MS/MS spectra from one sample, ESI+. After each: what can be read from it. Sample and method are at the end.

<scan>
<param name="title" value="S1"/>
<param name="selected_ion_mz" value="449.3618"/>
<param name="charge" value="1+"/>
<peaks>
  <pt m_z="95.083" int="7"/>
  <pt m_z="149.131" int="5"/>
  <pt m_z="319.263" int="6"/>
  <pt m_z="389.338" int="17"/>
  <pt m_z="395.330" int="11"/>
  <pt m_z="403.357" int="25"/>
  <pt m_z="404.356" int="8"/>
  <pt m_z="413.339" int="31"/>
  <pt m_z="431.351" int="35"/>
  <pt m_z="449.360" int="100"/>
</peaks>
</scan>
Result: Ion formula C28H49O4+; adduct and structure open. Confidence 1.00.
Candidates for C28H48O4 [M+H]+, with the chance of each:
- 26% Typhasterol, CC(C)C(C)C(O)C(O)C(C)C1CCC2C3CC(=O)C4CC(O)CCC4(C)C3CCC12C
- 5% CC(C)CCCC(C)C1CCC2C(CC(=O)O)C(C3(C)CCC(O)CC3=O)CCC2(C)C1
- 69% other
Peak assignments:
- 319.263 = C21H35O2+
- 395.330 = C28H43O+ loss of 3 H2O
- 403.357 = C27H47O2+ loss of CH2O2
- 413.339 = C28H45O2+ loss of 2 H2O
- 431.351 = C28H47O3+ loss of H2O
- 449.360 = C28H49O4+ (precursor)

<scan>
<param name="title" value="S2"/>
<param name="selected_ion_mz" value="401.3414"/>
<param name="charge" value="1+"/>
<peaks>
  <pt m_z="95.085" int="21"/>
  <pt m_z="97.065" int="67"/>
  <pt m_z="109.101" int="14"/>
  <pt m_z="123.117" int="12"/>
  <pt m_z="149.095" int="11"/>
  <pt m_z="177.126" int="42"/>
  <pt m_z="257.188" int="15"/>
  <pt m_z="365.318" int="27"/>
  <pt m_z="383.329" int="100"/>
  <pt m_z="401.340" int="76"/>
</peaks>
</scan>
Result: Formula C27H44O2, ion [M+H]+. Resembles 7-alpha-hydroxy-4-cholesten-3-one (CC(C)CCCC(C)C1CCC2C3C(O)CC4=CC(=O)CCC4(C)C3CCC12C) but not peak for peak; possibly an isomer. Alternative with the same formula: 7alpha-Hydroxy-4-cholesten-3-one (CC(C)CCCC(C)C1CCC2C3C(O)C=C4CC(=O)CCC4(C)C3CCC12C). Class: Lipids and lipid-like molecules > Steroids and steroid derivatives.
Peak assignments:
- 95.085 = C7H11+
- 97.065 = C6H9O+
- 109.101 = C8H13+
- 123.117 = C9H15+
- 149.095 = C10H13O+
- 177.126 = C12H17O+
- 365.318 = C27H41+ loss of 2 H2O
- 383.329 = C27H43O+ loss of H2O
- 401.340 = C27H45O2+ (precursor)

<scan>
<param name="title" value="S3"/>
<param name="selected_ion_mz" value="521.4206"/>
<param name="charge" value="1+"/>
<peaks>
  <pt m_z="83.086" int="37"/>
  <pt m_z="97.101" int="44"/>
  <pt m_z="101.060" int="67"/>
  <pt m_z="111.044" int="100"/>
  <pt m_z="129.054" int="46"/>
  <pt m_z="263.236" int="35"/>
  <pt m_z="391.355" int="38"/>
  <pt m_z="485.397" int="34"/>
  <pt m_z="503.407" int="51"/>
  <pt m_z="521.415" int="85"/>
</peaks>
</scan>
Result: No annotation.

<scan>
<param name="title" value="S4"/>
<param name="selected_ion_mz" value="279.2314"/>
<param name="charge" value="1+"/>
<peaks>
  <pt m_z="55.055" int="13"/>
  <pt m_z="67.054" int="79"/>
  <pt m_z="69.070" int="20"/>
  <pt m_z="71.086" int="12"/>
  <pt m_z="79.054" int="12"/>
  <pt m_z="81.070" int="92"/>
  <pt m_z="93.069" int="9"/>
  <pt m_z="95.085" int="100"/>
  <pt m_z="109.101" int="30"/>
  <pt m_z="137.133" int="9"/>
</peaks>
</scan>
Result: Ion formula C18H31O2+; adduct and structure open. Class: Fatty Acyls. Confidence 1.00.
Peak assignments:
- 55.055 = C4H7+
- 67.054 = C5H7+
- 69.070 = C5H9+
- 79.054 = C6H7+
- 81.070 = C6H9+
- 93.069 = C7H9+
- 95.085 = C7H11+
- 109.101 = C8H13+
- 137.133 = C10H17+

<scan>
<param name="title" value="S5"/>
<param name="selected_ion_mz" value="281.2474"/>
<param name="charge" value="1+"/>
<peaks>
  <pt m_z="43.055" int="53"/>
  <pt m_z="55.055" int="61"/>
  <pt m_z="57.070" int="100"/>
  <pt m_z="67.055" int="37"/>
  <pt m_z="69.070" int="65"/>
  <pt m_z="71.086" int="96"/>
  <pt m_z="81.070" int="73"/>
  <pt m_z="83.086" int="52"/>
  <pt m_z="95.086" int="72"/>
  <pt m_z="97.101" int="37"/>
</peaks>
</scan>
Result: Ion formula C18H33O2+; adduct and structure open. Class: Fatty Acyls. Confidence 1.00.
Candidates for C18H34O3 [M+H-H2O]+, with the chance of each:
- 30% 10-Oxooctadecanoic acid, CCCCCCCCC(=O)CCCCCCCCC(=O)O
- 3% FA 18:1+1O, CCCCCCCCC1OC1CCCCCCCC(=O)O
- 67% other
Peak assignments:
- 43.055 = C3H7+
- 55.055 = C4H7+
- 57.070 = C4H9+
- 67.055 = C5H7+
- 69.070 = C5H9+
- 71.086 = C5H11+
- 81.070 = C6H9+
- 83.086 = C6H11+
- 95.086 = C7H11+
- 97.101 = C7H13+

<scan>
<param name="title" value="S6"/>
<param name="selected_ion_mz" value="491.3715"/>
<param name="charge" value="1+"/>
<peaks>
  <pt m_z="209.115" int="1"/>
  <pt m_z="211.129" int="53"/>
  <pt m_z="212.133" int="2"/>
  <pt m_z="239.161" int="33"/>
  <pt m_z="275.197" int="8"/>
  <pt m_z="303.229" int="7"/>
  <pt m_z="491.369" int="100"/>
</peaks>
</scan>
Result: No annotation.

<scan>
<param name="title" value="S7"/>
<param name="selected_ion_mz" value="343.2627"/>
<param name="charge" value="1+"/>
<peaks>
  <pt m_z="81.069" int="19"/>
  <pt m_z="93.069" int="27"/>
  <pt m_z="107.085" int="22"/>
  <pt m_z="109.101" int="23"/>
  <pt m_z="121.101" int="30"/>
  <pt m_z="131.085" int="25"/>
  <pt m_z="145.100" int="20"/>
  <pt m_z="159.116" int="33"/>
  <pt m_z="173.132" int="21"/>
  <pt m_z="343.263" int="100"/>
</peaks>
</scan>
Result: Ion formula C23H35O2+; adduct and structure open. Class: Fatty Acyls. Confidence 1.00.
Peak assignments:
- 81.069 = C6H9+
- 93.069 = C7H9+
- 107.085 = C8H11+
- 109.101 = C8H13+
- 121.101 = C9H13+
- 131.085 = C10H11+
- 145.100 = C11H13+
- 159.116 = C12H15+
- 173.132 = C13H17+
- 343.263 = C23H35O2+ (precursor)

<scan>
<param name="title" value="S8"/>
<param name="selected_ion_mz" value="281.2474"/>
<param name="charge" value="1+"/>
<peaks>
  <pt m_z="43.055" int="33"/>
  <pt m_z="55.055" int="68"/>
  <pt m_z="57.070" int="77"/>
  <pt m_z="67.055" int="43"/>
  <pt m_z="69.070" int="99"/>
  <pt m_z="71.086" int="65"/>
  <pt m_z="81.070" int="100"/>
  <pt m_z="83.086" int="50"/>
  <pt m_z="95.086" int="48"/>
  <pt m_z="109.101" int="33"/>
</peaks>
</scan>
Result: Ion formula C18H33O2+; adduct and structure open. Class: Fatty Acyls. Confidence 1.00.
Peak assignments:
- 43.055 = C3H7+
- 55.055 = C4H7+
- 57.070 = C4H9+
- 67.055 = C5H7+
- 69.070 = C5H9+
- 71.086 = C5H11+
- 81.070 = C6H9+
- 83.086 = C6H11+
- 95.086 = C7H11+
- 109.101 = C8H13+

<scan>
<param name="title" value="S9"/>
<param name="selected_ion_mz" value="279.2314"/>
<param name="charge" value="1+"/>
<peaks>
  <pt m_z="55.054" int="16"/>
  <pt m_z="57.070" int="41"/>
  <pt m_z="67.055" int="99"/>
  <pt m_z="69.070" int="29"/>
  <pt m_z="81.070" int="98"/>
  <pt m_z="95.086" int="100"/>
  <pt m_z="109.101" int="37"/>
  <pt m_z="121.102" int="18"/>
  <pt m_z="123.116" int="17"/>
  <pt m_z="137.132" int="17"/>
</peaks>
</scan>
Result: Ion formula C18H31O2+; adduct and structure open. Class: Fatty Acyls. Confidence 1.00.
Peak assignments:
- 55.054 = C4H7+
- 57.070 = C4H9+
- 67.055 = C5H7+
- 69.070 = C5H9+
- 81.070 = C6H9+
- 95.086 = C7H11+
- 109.101 = C8H13+
- 123.116 = C9H15+
- 137.132 = C10H17+

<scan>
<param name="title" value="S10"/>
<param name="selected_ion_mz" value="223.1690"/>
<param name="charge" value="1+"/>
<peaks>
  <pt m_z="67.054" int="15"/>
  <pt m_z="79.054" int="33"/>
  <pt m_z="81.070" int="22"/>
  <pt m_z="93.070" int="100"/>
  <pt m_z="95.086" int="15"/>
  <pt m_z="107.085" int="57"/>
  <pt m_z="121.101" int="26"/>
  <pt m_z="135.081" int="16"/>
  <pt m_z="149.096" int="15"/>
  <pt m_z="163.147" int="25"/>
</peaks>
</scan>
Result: Ion formula C14H23O2+; adduct and structure open. Confidence 1.00.
Peak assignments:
- 67.054 = C5H7+
- 79.054 = C6H7+
- 81.070 = C6H9+
- 93.070 = C7H9+
- 95.086 = C7H11+
- 107.085 = C8H11+
- 121.101 = C9H13+
- 135.081 = C9H11O+ loss of C5H12O
- 149.096 = C10H13O+ loss of C4H10O
- 163.147 = C12H19+ loss of C2H4O2

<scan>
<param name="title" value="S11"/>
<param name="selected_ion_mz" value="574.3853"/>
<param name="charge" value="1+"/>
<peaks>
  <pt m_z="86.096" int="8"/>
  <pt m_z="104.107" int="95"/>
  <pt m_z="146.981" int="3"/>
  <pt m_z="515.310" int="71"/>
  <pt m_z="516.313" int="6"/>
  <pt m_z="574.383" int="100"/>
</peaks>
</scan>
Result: Likely formula C28H58NO7P ([M+Na]+, ion C28H58NNaO7P+). Class: Glycerophospholipids. Confidence 0.98.
Peak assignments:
- 86.096 = C5H12N+
- 104.107 = C5H14NO+
- 515.310 = C25H49NaO7P+ loss of C3H9N
- 574.383 = C28H58NNaO7P+ (precursor)

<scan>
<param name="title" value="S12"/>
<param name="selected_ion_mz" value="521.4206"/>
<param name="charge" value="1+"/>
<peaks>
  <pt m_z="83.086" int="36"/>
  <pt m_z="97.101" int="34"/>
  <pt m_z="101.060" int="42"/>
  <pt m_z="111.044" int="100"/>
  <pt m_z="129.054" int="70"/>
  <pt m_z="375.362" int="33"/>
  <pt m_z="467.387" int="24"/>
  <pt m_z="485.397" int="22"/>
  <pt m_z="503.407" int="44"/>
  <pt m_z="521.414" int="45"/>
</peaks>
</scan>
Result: Precursor ion composition C32H57O5+; no structure assigned.
Peak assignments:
- 83.086 = C6H11+
- 97.101 = C7H13+
- 101.060 = C5H9O2+
- 111.044 = C6H7O2+
- 129.054 = C6H9O3+
- 375.362 = C26H47O+
- 467.387 = C32H51O2+ loss of 3 H2O
- 485.397 = C32H53O3+ loss of 2 H2O
- 503.407 = C32H55O4+ loss of H2O
- 521.414 = C32H57O5+ (precursor)

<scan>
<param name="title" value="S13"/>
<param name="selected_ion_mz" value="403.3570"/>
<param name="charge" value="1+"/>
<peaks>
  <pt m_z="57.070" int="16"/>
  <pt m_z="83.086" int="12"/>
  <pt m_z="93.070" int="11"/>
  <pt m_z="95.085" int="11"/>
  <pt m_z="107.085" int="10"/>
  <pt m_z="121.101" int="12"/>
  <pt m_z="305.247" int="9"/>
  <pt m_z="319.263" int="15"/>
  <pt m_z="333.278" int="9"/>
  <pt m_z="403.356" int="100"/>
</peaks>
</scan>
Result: Ion formula C27H47O2+; adduct and structure open. Confidence 0.97.
Peak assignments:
- 57.070 = C4H9+
- 83.086 = C6H11+
- 93.070 = C7H9+
- 95.085 = C7H11+
- 107.085 = C8H11+
- 121.101 = C9H13+
- 305.247 = C20H33O2+ loss of C7H14
- 319.263 = C21H35O2+ loss of C6H12
- 333.278 = C22H37O2+ loss of C5H10
- 403.356 = C27H47O2+ (precursor)

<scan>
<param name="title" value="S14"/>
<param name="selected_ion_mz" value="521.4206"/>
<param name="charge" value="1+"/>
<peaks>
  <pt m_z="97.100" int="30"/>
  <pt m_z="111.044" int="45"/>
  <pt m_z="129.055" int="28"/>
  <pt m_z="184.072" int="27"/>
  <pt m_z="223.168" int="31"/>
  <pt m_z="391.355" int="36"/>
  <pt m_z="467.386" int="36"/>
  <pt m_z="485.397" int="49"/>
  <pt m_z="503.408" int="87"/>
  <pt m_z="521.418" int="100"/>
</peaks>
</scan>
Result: The ion is best explained as C32H57O5+.
Peak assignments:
- 97.100 = C7H13+
- 111.044 = C6H7O2+
- 129.055 = C6H9O3+
- 184.072 = C9H12O4+•
- 223.168 = C14H23O2+
- 391.355 = C26H47O2+
- 467.386 = C32H51O2+ loss of 3 H2O
- 485.397 = C32H53O3+ loss of 2 H2O
- 503.408 = C32H55O4+ loss of H2O
- 521.418 = C32H57O5+ (precursor)

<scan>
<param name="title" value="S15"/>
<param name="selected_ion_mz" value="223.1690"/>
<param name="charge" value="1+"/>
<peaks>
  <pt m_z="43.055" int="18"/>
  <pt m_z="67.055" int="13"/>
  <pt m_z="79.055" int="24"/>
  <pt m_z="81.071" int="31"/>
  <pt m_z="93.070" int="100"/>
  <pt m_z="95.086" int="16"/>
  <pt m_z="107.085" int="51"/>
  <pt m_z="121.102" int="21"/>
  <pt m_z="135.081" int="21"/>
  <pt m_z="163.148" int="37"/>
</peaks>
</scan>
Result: Ion formula C14H23O2+; adduct and structure open. Confidence 1.00.
Peak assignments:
- 43.055 = C3H7+
- 67.055 = C5H7+
- 79.055 = C6H7+
- 81.071 = C6H9+
- 93.070 = C7H9+
- 95.086 = C7H11+
- 107.085 = C8H11+
- 121.102 = C9H13+
- 135.081 = C9H11O+ loss of C5H12O
- 163.148 = C12H19+ loss of C2H4O2

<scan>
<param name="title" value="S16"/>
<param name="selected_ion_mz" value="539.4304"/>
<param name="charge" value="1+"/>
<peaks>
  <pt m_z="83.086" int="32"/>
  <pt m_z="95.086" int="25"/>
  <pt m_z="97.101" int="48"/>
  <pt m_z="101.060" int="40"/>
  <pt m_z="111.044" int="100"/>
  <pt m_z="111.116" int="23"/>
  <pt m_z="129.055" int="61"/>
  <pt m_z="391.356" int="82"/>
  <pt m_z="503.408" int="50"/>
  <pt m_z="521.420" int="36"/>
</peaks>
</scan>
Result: C32H59O6+ fits the precursor and fragments; [M+H]+ of C32H58O6. Structure not assigned.
Peak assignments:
- 83.086 = C6H11+
- 95.086 = C7H11+
- 97.101 = C7H13+
- 101.060 = C5H9O2+
- 111.044 = C6H7O2+
- 111.116 = C8H15+
- 129.055 = C6H9O3+
- 391.356 = C26H47O2+
- 503.408 = C32H55O4+ loss of 2 H2O
- 521.420 = C32H57O5+ loss of H2O

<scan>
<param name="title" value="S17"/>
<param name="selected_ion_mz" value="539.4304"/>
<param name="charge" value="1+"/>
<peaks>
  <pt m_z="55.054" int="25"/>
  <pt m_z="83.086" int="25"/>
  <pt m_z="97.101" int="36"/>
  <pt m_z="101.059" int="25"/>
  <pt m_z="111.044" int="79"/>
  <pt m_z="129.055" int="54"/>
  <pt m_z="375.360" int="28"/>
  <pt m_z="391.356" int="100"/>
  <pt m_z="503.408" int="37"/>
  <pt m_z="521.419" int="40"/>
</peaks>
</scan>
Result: Ion C32H59O6+; neutral C32H58O6, RDBE 4; structure open.
Peak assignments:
- 55.054 = C4H7+
- 83.086 = C6H11+
- 97.101 = C7H13+
- 101.059 = C5H9O2+
- 111.044 = C6H7O2+
- 129.055 = C6H9O3+
- 375.360 = C26H47O+
- 391.356 = C26H47O2+
- 503.408 = C32H55O4+ loss of 2 H2O
- 521.419 = C32H57O5+ loss of H2O

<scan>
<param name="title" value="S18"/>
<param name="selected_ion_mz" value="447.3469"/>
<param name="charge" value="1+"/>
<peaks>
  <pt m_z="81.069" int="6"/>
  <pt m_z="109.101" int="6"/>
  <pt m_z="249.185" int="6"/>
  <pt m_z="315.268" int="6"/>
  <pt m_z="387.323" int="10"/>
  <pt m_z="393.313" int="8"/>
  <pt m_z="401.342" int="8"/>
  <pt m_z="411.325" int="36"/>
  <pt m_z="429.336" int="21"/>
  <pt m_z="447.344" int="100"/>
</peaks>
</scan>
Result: Ion formula C28H47O4+; adduct and structure open. Confidence 0.97.
Peak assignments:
- 81.069 = C6H9+
- 109.101 = C8H13+
- 249.185 = C16H25O2+
- 315.268 = C22H35O+
- 387.323 = C26H43O2+ loss of C2H4O2
- 393.313 = C28H41O+ loss of 3 H2O
- 401.342 = C27H45O2+ loss of CH2O2
- 411.325 = C28H43O2+ loss of 2 H2O
- 429.336 = C28H45O3+ loss of H2O
- 447.344 = C28H47O4+ (precursor)

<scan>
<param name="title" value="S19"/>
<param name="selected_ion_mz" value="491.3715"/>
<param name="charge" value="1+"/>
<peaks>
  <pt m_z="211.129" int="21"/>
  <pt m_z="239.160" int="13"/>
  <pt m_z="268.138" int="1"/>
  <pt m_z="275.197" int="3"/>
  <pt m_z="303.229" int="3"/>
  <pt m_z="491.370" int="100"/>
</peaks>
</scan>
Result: Unassigned.

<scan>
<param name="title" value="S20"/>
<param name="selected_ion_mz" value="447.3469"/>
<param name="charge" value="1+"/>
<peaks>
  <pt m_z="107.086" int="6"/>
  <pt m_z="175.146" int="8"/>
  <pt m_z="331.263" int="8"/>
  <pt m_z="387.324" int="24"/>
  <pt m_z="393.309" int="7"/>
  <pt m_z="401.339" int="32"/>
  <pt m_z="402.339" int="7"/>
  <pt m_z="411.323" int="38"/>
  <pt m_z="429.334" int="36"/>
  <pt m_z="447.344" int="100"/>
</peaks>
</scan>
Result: Ion formula C28H47O4+; adduct and structure open. Confidence 0.99.
Peak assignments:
- 107.086 = C8H11+
- 331.263 = C22H35O2+
- 387.324 = C26H43O2+ loss of C2H4O2
- 401.339 = C27H45O2+ loss of CH2O2
- 411.323 = C28H43O2+ loss of 2 H2O
- 429.334 = C28H45O3+ loss of H2O
- 447.344 = C28H47O4+ (precursor)

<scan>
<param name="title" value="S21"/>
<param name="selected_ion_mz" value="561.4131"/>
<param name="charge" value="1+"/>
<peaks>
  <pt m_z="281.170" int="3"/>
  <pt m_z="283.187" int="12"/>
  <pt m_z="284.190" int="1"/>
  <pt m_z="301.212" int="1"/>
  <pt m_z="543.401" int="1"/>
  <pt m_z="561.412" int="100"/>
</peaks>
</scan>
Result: Not annotated.

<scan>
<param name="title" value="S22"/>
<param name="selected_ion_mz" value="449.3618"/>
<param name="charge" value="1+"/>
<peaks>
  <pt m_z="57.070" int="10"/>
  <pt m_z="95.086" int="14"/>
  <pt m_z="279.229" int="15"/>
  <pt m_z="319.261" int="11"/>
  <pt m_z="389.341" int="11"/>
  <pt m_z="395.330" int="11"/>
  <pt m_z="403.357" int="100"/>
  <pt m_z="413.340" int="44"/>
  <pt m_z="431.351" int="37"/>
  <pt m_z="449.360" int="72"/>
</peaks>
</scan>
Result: Best ion formula, uncertain: C28H49O4+. Confidence 0.89.
Peak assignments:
- 57.070 = C4H9+
- 95.086 = C7H11+
- 319.261 = C21H35O2+
- 389.341 = C26H45O2+ loss of C2H4O2
- 395.330 = C28H43O+ loss of 3 H2O
- 403.357 = C27H47O2+ loss of CH2O2
- 413.340 = C28H45O2+ loss of 2 H2O
- 431.351 = C28H47O3+ loss of H2O
- 449.360 = C28H49O4+ (precursor)

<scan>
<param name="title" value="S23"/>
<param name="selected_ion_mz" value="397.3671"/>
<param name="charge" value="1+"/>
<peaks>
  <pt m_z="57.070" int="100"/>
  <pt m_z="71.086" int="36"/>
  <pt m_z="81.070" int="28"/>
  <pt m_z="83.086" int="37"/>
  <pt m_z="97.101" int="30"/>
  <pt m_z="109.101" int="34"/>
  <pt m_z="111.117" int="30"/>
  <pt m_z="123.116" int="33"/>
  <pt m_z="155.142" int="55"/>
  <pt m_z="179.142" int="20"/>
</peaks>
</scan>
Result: Ion formula C25H49O3+; adduct and structure open. Confidence 0.99.
Peak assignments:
- 57.070 = C4H9+
- 71.086 = C5H11+
- 81.070 = C6H9+
- 83.086 = C6H11+
- 97.101 = C7H13+
- 109.101 = C8H13+
- 111.117 = C8H15+
- 123.116 = C9H15+
- 155.142 = C10H19O+
- 179.142 = C12H19O+

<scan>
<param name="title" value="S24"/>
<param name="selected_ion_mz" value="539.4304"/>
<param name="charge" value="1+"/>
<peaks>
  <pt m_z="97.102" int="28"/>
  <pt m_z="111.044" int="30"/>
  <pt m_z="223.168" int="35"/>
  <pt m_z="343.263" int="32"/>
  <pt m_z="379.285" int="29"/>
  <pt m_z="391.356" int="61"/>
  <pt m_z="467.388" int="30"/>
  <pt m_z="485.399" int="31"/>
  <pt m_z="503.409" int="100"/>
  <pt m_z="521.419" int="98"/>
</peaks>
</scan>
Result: Best ion formula, uncertain: C32H59O6+. Confidence 0.87.
Peak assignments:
- 97.102 = C7H13+
- 111.044 = C6H7O2+
- 223.168 = C14H23O2+
- 379.285 = C23H39O4+
- 391.356 = C26H47O2+
- 467.388 = C32H51O2+ loss of H8O4
- 485.399 = C32H53O3+ loss of 3 H2O
- 503.409 = C32H55O4+ loss of 2 H2O
- 521.419 = C32H57O5+ loss of H2O

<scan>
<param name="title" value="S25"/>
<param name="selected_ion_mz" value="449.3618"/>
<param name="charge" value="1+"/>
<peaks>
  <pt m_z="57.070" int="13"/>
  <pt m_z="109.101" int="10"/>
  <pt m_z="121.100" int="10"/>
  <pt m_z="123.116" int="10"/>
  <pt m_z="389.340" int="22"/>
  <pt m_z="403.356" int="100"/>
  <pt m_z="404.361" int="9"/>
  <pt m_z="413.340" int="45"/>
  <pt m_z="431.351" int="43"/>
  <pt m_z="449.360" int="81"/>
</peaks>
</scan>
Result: Ion formula C28H49O4+; adduct and structure open. Confidence 0.97.
Peak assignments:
- 57.070 = C4H9+
- 109.101 = C8H13+
- 123.116 = C9H15+
- 389.340 = C26H45O2+ loss of C2H4O2
- 403.356 = C27H47O2+ loss of CH2O2
- 413.340 = C28H45O2+ loss of 2 H2O
- 431.351 = C28H47O3+ loss of H2O
- 449.360 = C28H49O4+ (precursor)

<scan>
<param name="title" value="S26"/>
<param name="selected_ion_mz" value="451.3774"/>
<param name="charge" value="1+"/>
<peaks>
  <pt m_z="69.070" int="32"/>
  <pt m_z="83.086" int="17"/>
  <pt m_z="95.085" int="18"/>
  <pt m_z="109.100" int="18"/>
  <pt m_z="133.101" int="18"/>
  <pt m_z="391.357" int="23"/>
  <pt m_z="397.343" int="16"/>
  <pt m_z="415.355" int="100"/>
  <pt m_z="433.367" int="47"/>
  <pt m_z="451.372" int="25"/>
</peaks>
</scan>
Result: Ion formula C28H51O4+; adduct and structure open. Confidence 0.96.
Peak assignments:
- 69.070 = C5H9+
- 83.086 = C6H11+
- 95.085 = C7H11+
- 133.101 = C10H13+
- 391.357 = C26H47O2+ loss of C2H4O2
- 415.355 = C28H47O2+ loss of 2 H2O
- 433.367 = C28H49O3+ loss of H2O
- 451.372 = C28H51O4+ (precursor)

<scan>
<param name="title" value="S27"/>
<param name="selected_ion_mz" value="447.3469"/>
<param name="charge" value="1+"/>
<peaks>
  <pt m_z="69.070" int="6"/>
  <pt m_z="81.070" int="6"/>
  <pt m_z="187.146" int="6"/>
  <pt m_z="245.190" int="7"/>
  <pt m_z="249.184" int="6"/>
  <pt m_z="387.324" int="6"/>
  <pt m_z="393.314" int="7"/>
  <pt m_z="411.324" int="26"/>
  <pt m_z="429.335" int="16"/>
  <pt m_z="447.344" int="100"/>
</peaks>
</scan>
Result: Ion formula C28H47O4+; adduct and structure open. Confidence 0.97.
Peak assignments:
- 69.070 = C5H9+
- 81.070 = C6H9+
- 245.190 = C17H25O+
- 249.184 = C16H25O2+
- 387.324 = C26H43O2+ loss of C2H4O2
- 393.314 = C28H41O+ loss of 3 H2O
- 411.324 = C28H43O2+ loss of 2 H2O
- 429.335 = C28H45O3+ loss of H2O
- 447.344 = C28H47O4+ (precursor)

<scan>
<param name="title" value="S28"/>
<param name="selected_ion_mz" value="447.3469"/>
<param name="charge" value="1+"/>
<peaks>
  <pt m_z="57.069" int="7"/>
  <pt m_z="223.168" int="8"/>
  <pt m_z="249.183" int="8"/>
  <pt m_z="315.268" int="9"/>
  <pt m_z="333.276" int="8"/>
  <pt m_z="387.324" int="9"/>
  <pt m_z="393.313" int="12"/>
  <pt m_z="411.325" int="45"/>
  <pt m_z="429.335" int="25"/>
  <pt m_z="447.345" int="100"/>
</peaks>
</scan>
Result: Ion formula C28H47O4+; adduct and structure open. Confidence 0.97.
Peak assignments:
- 57.069 = C4H9+
- 223.168 = C14H23O2+
- 315.268 = C22H35O+
- 387.324 = C26H43O2+ loss of C2H4O2
- 393.313 = C28H41O+ loss of 3 H2O
- 411.325 = C28H43O2+ loss of 2 H2O
- 429.335 = C28H45O3+ loss of H2O
- 447.345 = C28H47O4+ (precursor)

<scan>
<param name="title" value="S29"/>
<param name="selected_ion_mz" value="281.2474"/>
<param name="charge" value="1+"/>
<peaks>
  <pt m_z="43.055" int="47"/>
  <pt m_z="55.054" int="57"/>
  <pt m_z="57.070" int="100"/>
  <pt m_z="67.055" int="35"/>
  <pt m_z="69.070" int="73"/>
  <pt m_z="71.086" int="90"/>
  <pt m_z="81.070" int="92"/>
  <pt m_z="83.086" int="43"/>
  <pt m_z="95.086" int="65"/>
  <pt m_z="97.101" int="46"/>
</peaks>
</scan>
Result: Ion formula C18H33O2+; adduct and structure open. Class: Fatty Acyls. Confidence 1.00.
Candidates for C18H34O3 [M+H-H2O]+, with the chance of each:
- 30% 10-Oxooctadecanoic acid, CCCCCCCCC(=O)CCCCCCCCC(=O)O
- 3% FA 18:1+1O, CCCCCCCCC1OC1CCCCCCCC(=O)O
- 67% other
Peak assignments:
- 43.055 = C3H7+
- 55.054 = C4H7+
- 57.070 = C4H9+
- 67.055 = C5H7+
- 69.070 = C5H9+
- 71.086 = C5H11+
- 81.070 = C6H9+
- 83.086 = C6H11+
- 95.086 = C7H11+
- 97.101 = C7H13+

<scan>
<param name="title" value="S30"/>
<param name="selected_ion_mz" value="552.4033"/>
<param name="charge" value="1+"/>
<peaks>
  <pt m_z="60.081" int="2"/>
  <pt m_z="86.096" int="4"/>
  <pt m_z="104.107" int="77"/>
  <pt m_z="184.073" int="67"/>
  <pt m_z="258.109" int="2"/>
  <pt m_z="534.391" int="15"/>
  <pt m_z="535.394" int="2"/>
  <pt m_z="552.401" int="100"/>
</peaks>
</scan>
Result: lysophosphatidylcholine; LPC 20:0; C28H58NO7P; [M+H]+.
Peak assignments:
- 86.096 = C5H12N+
- 104.107 = C5H14NO+
- 184.073 = C5H15NO4P+
- 534.391 = C28H57NO6P+ loss of H2O
- 552.401 = C28H59NO7P+ (precursor)

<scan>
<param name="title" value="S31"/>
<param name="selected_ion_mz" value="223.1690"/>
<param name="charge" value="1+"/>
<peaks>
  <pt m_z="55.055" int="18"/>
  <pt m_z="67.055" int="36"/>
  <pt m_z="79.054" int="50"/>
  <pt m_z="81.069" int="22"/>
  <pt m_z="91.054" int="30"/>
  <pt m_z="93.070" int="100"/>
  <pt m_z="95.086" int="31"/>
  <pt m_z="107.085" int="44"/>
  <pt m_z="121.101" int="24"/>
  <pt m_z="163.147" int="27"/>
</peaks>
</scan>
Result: Ion formula C14H23O2+; adduct and structure open. Confidence 1.00.
Peak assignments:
- 55.055 = C4H7+
- 67.055 = C5H7+
- 79.054 = C6H7+
- 81.069 = C6H9+
- 91.054 = C7H7+
- 93.070 = C7H9+
- 95.086 = C7H11+
- 107.085 = C8H11+
- 121.101 = C9H13+
- 163.147 = C12H19+ loss of C2H4O2

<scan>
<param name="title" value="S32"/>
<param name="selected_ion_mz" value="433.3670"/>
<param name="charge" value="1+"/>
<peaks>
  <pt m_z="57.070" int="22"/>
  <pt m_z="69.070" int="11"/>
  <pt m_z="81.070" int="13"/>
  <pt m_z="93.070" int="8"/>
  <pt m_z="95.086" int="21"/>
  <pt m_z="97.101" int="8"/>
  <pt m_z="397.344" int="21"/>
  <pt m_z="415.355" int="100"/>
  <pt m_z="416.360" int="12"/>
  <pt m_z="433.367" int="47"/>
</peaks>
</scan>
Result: Ion formula C28H49O3+; adduct and structure open. Confidence 0.99.
Peak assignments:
- 57.070 = C4H9+
- 69.070 = C5H9+
- 81.070 = C6H9+
- 93.070 = C7H9+
- 95.086 = C7H11+
- 97.101 = C7H13+
- 397.344 = C28H45O+ loss of 2 H2O
- 415.355 = C28H47O2+ loss of H2O
- 433.367 = C28H49O3+ (precursor)

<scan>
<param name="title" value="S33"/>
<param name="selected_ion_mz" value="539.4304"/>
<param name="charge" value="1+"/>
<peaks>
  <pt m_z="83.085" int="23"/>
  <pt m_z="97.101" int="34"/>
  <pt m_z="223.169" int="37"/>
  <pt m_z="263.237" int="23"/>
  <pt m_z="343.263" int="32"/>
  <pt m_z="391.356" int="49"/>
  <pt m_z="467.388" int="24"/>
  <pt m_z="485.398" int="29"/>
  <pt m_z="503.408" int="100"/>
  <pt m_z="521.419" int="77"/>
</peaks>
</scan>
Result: Best ion formula, uncertain: C32H59O6+. Confidence 0.75.
Peak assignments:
- 83.085 = C6H11+
- 97.101 = C7H13+
- 223.169 = C14H23O2+
- 263.237 = C18H31O+
- 391.356 = C26H47O2+
- 467.388 = C32H51O2+ loss of H8O4
- 485.398 = C32H53O3+ loss of 3 H2O
- 503.408 = C32H55O4+ loss of 2 H2O
- 521.419 = C32H57O5+ loss of H2O

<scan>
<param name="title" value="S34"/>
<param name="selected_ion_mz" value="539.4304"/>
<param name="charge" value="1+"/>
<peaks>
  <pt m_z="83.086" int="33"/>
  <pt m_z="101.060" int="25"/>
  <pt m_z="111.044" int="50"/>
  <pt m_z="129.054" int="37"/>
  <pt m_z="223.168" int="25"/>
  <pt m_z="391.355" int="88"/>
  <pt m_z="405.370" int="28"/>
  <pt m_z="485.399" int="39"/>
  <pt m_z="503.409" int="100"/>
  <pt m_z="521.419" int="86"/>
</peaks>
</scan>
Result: Level 4: C32H58O6 | [M+H]+.
Peak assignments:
- 83.086 = C6H11+
- 101.060 = C5H9O2+
- 111.044 = C6H7O2+
- 129.054 = C6H9O3+
- 223.168 = C14H23O2+
- 391.355 = C26H47O2+
- 405.370 = C27H49O2+
- 485.399 = C32H53O3+ loss of 3 H2O
- 503.409 = C32H55O4+ loss of 2 H2O
- 521.419 = C32H57O5+ loss of H2O

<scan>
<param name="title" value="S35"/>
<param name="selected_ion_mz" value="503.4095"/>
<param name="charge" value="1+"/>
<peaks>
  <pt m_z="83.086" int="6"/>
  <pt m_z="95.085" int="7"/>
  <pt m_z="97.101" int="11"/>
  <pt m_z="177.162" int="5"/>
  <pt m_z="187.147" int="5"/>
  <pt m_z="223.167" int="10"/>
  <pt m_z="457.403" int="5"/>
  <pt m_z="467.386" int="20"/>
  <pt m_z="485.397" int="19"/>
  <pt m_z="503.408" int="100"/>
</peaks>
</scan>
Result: Ion formula C32H55O4+; adduct and structure open. Confidence 0.98.
Peak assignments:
- 83.086 = C6H11+
- 95.085 = C7H11+
- 97.101 = C7H13+
- 177.162 = C13H21+
- 187.147 = C14H19+
- 457.403 = C31H53O2+ loss of CH2O2
- 467.386 = C32H51O2+ loss of 2 H2O
- 485.397 = C32H53O3+ loss of H2O
- 503.408 = C32H55O4+ (precursor)

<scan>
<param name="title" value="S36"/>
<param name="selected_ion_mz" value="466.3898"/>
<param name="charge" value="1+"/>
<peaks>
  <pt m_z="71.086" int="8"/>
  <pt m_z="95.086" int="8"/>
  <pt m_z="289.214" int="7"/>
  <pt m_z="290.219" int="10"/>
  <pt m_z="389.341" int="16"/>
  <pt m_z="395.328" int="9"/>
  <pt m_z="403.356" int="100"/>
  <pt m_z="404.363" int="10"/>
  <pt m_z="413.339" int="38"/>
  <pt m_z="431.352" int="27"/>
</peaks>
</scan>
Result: Likely formula C28H48O4 ([M+NH4]+, ion C28H52NO4+). Confidence 0.93.
Peak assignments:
- 71.086 = C5H11+
- 95.086 = C7H11+
- 389.341 = C26H45O2+ loss of C2H7NO2
- 403.356 = C27H47O2+ loss of CH5NO2
- 404.363 = C27H48O2+•
- 413.339 = C28H45O2+ loss of 2 H2O + NH3
- 431.352 = C28H47O3+ loss of H2O + NH3

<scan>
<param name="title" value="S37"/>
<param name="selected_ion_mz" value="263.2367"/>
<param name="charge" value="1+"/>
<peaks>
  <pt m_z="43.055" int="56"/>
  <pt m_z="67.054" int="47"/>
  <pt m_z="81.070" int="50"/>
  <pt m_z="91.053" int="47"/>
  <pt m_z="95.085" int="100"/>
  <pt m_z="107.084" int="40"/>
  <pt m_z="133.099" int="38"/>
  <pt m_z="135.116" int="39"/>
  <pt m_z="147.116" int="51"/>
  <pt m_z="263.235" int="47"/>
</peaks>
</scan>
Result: Ion formula C18H31O+; adduct and structure open. Confidence 1.00.
Peak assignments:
- 43.055 = C3H7+
- 67.054 = C5H7+
- 81.070 = C6H9+
- 91.053 = C7H7+
- 95.085 = C7H11+
- 135.116 = C10H15+
- 147.116 = C11H15+
- 263.235 = C18H31O+ (precursor)

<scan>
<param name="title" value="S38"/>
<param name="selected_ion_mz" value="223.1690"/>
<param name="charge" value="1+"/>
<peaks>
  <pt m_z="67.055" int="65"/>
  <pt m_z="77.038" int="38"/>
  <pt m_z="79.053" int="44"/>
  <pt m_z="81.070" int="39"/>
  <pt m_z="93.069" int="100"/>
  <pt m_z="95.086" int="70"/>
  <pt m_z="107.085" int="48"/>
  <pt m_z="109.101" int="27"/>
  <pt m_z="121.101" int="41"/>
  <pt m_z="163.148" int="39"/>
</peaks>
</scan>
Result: Ion formula C14H23O2+; adduct and structure open. Confidence 1.00.
Peak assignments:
- 67.055 = C5H7+
- 77.038 = C6H5+
- 79.053 = C6H7+
- 81.070 = C6H9+
- 93.069 = C7H9+
- 95.086 = C7H11+
- 107.085 = C8H11+
- 109.101 = C8H13+
- 121.101 = C9H13+
- 163.148 = C12H19+ loss of C2H4O2

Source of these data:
Organism or sample type: Homo sapiens
Instrument: 6545 Q-TOF LC/MS
Title: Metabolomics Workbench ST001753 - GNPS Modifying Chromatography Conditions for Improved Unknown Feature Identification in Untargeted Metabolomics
